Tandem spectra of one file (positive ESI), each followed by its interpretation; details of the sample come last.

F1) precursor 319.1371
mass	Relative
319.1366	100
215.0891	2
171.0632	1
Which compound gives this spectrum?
Ion formula C12H24NaO8+; adduct and structure open. Estimated probability 0.98.
Annotated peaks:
  171.0632: C6H12NaO4+
  215.0891: C8H16NaO5+
  319.1366: C12H24NaO8+ precursor

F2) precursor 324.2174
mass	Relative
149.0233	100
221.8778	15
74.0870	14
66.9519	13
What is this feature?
Ion formula C18H30NO4+; adduct and structure open. Class: Benzene and substituted derivatives. Estimated probability 0.92.
Annotated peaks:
  149.0233: C8H5O3+

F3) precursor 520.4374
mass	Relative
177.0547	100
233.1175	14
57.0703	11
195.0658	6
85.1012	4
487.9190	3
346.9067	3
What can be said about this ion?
C32H58NO4+; most likely C32H54O4 as [M+NH4]+. No structure assigned. Estimated probability 0.96.
Annotated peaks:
  57.0703: C4H9+
  85.1012: C6H13+
  177.0547: C10H9O3+
  195.0658: C10H11O4+
  233.1175: C14H17O3+

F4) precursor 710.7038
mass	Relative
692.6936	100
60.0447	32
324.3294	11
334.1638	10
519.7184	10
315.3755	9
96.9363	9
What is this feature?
C45H92NO4+; most likely C45H91NO4 as [M+H]+. No structure assigned. Class: Sphingolipids. Estimated probability 0.98.
Annotated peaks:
  60.0447: C2H6NO+
  692.6936: C45H90NO3+ loss of H2O

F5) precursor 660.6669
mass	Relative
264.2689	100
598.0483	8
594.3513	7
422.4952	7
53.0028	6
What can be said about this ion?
[M+H-H2O]+ of Cer 18:1;O2/26:0, C44H87NO3 (rule-based lipid annotation). Double-bond positions are not determined.
Annotated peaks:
  53.0028: C3HO+
  264.2689: C18H34N+

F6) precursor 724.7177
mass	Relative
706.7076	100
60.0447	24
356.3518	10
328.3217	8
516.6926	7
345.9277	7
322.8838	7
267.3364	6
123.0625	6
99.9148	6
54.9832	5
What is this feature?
C46H94NO4+; most likely C46H93NO4 as [M+H]+. No structure assigned. Class: Sphingolipids. Estimated probability 0.97.
Annotated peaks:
  60.0447: C2H6NO+
  328.3217: C20H42NO2+
  356.3518: C22H46NO2+
  706.7076: C46H92NO3+ loss of H2O

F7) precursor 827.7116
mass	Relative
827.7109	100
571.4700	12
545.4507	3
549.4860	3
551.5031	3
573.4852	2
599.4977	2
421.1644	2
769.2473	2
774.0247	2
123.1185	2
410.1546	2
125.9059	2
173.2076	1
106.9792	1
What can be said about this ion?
Ion formula probably C51H96NaO6+.
Annotated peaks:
  549.4860: C33H66NaO4+
  571.4700: C35H64NaO4+
  573.4852: C35H66NaO4+
  827.7109: C51H96NaO6+ precursor

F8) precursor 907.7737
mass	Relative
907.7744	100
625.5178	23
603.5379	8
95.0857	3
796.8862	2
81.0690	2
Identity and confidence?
Ion formula probably C57H104NaO6+.
Annotated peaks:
  95.0857: C7H11+
  625.5178: C39H70NaO4+
  907.7744: C57H104NaO6+ precursor

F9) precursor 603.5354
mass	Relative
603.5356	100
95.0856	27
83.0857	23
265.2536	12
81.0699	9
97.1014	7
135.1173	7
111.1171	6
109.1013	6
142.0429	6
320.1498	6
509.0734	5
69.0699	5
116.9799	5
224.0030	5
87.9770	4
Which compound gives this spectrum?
Ion formula probably C39H71O4+.
Annotated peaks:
  69.0699: C5H9+
  81.0699: C6H9+
  83.0857: C6H11+
  95.0856: C7H11+
  97.1014: C7H13+
  109.1013: C8H13+
  111.1171: C8H15+
  135.1173: C10H15+
  265.2536: C18H33O+
  603.5356: C39H71O4+ precursor

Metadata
Species: Homo sapiens
Instrument: Thermo Q Exactive Orbitrap
Method: positive polarity, reversed-phase C18
Material: LNCaP AI cells
Extract: butanol-methanol (1:1)
Sample: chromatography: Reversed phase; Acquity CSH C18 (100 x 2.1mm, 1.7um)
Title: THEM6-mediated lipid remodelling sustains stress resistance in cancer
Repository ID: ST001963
